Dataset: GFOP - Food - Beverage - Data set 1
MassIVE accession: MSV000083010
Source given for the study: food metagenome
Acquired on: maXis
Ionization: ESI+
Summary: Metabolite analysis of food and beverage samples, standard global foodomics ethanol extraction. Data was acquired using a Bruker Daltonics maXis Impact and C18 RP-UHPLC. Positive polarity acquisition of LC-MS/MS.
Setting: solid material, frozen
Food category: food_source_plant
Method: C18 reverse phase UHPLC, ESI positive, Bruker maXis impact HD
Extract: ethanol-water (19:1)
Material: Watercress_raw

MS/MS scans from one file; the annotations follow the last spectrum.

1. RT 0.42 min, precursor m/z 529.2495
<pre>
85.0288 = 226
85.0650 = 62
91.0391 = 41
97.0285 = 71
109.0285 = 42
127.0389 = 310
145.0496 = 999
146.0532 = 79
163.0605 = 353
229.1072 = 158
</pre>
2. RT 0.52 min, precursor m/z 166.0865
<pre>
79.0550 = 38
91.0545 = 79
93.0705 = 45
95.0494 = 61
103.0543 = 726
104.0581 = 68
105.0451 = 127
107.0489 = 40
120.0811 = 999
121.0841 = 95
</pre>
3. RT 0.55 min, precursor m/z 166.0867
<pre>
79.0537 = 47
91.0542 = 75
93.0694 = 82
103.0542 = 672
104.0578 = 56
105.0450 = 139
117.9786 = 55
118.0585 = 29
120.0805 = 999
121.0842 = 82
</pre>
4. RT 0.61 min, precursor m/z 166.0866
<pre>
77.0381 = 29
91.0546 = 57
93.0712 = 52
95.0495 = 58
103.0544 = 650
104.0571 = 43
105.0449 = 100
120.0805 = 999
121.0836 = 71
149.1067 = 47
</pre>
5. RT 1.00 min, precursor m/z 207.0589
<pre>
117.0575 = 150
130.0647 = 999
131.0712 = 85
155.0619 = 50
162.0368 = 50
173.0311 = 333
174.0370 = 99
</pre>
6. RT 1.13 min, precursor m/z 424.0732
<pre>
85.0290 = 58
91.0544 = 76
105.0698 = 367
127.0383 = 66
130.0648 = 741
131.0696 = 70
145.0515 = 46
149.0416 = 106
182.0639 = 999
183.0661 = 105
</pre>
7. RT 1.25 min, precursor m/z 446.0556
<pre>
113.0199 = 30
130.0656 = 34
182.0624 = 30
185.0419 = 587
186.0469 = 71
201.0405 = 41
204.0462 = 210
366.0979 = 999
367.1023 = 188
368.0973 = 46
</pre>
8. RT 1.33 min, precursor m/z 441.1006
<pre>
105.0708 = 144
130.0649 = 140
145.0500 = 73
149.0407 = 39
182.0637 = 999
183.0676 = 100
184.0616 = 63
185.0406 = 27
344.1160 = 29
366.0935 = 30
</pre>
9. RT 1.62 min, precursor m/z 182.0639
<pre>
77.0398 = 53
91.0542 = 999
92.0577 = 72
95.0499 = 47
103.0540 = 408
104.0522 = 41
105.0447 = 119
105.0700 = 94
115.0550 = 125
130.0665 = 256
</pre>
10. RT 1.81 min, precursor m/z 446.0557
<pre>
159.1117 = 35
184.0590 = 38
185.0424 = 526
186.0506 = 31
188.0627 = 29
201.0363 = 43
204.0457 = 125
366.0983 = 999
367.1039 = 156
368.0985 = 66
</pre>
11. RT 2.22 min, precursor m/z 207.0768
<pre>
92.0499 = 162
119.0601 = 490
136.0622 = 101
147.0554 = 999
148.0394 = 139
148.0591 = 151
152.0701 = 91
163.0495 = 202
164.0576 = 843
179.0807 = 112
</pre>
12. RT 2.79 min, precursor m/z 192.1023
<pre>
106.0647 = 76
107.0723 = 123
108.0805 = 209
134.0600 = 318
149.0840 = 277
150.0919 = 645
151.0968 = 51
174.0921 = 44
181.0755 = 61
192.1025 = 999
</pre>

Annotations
1 (529.2495): Ion formula C22H41O14+; adduct and structure open. Estimated probability 0.97.
Assigned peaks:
  m/z 229.1072 C11H17O5+
  m/z 163.0605 C6H11O5+
  m/z 145.0496 C6H9O4+
  m/z 127.0389 C6H7O3+
  m/z 109.0285 C6H5O2+
  m/z 97.0285 C5H5O2+
  m/z 91.0391 C3H7O3+
  m/z 85.0650 C5H9O+
  m/z 85.0288 C4H5O2+
2 (166.0865): [M+H]+, C9H11NO2, NC(Cc1ccccc1)C(=O)O, Phenylalanine [level 2].
Assigned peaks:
  m/z 120.0811 C8H10N+ phenylalanine immonium
  m/z 103.0543 C8H7+ (CH5NO2 lost)
  m/z 95.0494 C6H7O+ (C3H5NO lost)
  m/z 93.0705 C7H9+ (piece *Cc1ccccc1)
  m/z 91.0545 C7H7+ benzyl/tropylium
  m/z 79.0550 C6H7+ (piece *c1ccccc1)
3 (166.0867): Level 2: Phenylalanine | C9H11NO2 | [M+H]+ | NC(Cc1ccccc1)C(=O)O.
Assigned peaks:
  m/z 120.0805 C8H10N+ phenylalanine immonium
  m/z 103.0542 C8H7+ (CH5NO2 lost)
  m/z 93.0694 C7H9+ (piece *Cc1ccccc1)
  m/z 91.0542 C7H7+ benzyl/tropylium
  m/z 79.0537 C6H7+ (piece *c1ccccc1)
4 (166.0866): Phenylalanine, C9H11NO2, [M+H]+, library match (level 2). SMILES NC(Cc1ccccc1)C(=O)O.
Assigned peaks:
  m/z 120.0805 C8H10N+ phenylalanine immonium
  m/z 103.0544 C8H7+ (CH5NO2 lost)
  m/z 95.0495 C6H7O+ (C3H5NO lost)
  m/z 91.0546 C7H7+ benzyl/tropylium
5 (207.0589): Ion C10H11N2OS+, likely [M+H]+ of C10H10N2OS; structure open.
Chance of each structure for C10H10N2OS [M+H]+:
  0.41 N-hydroxy-2-(1H-indol-3-yl)ethanethioamide, ON=C(S)Cc1c[nH]c2ccccc12
  0.59 other
Assigned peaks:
  m/z 162.0368 C9H8NS+ (CH3NO lost)
  m/z 130.0647 C9H8N+ (CH3NOS lost)
  m/z 117.0575 C8H7N+•
6 (424.0732): Neutral formula C15H21NO9S2 ([M+H]+); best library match Gluconasturtiin, SMILES O=S(=O)(O)ON=C(CCc1ccccc1)SC1OC(CO)C(O)C(O)C1O.
Assigned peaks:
  m/z 182.0639 C9H12NOS+
  m/z 149.0416 C9H9S+
  m/z 130.0648 C9H8N+
  m/z 127.0383 C6H7O3+
  m/z 105.0698 C8H9+ (piece *CCc1ccccc1)
  m/z 91.0544 C7H7+ benzyl/tropylium
  m/z 85.0290 C4H5O2+
7 (446.0556): Ion C15H21NNaO9S2+, likely [M+Na]+ of C15H21NO9S2; structure open.
Chance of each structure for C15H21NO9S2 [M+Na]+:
  0.15 Gluconasturtiin, O=S(=O)(O)ON=C(CCc1ccccc1)SC1OC(CO)C(O)C(O)C1O
  0.11 O=S(=O)(O)OC(CCc1ccccc1)=NSC1OC(CO)C(O)C(O)C1O
  0.05 O=S(=O)(O)OC(=NCCc1ccccc1)SC1OC(CO)C(O)C(O)C1O
  0.69 other
Assigned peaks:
  m/z 366.0979 C15H21NNaO6S+ (SO3 lost)
  m/z 204.0462 C9H11NNaOS+
8 (441.1006): [M+NH4]+, C15H21NO9S2, O=S(=O)(O)ON=C(CCc1ccccc1)SC1OC(CO)C(O)C(O)C1O, Gluconasturtiin [level 2].
Assigned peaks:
  m/z 344.1160 C15H22NO6S+ (piece *ON=C(CCc1ccccc1)SC1OC(CO)C(O)C(O)C1O)
  m/z 182.0637 C9H12NOS+
  m/z 145.0500 C6H9O4+
  m/z 130.0649 C9H8N+
  m/z 105.0708 C8H9+ (piece *CCc1ccccc1)
9 (182.0639): Ion formula C9H12NOS+; adduct and structure open.
Assigned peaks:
  m/z 115.0550 C9H7+ (H5NOS lost)
  m/z 105.0700 C8H9+ (CH3NOS lost)
  m/z 103.0540 C8H7+ (CH5NOS lost)
  m/z 95.0499 C6H7O+ (C3H5NS lost)
  m/z 91.0542 C7H7+ (C2H5NOS lost)
10 (446.0557): Ion C15H21NNaO9S2+, likely [M+Na]+ of C15H21NO9S2; structure open.
Chance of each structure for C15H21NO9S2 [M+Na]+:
  0.15 Gluconasturtiin, O=S(=O)(O)ON=C(CCc1ccccc1)SC1OC(CO)C(O)C(O)C1O
  0.11 O=S(=O)(O)OC(CCc1ccccc1)=NSC1OC(CO)C(O)C(O)C1O
  0.05 O=S(=O)(O)OC(=NCCc1ccccc1)SC1OC(CO)C(O)C(O)C1O
  0.69 other
Assigned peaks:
  m/z 366.0983 C15H21NNaO6S+ (SO3 lost)
  m/z 204.0457 C9H11NNaOS+
11 (207.0768): Ion formula C10H11N2O3+; adduct and structure open.
Assigned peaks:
  m/z 164.0576 C8H8N2O2+•
  m/z 163.0495 C8H7N2O2+ (C2H4O lost)
  m/z 152.0701 C8H10NO2+ (C2HNO lost)
  m/z 148.0394 C8H6NO2+ (C2H5NO lost)
  m/z 147.0554 C8H7N2O+ (C2H4O2 lost)
  m/z 119.0601 C7H7N2+ (C3H4O3 lost)
  m/z 92.0499 C6H6N+
12 (192.1023): Ion formula C11H14NO2+; adduct and structure open. Estimated probability 1.00.
Assigned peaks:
  m/z 192.1025 precursor
  m/z 174.0921 C11H12NO+ (H2O lost)
  m/z 150.0919 C9H12NO+ (C2H2O lost)
  m/z 149.0840 C9H11NO+•
  m/z 134.0600 C8H8NO+ (C3H6O lost)
  m/z 108.0805 C7H10N+ (C4H4O2 lost)
  m/z 107.0723 C7H9N+•
  m/z 106.0647 C7H8N+ (C4H6O2 lost)
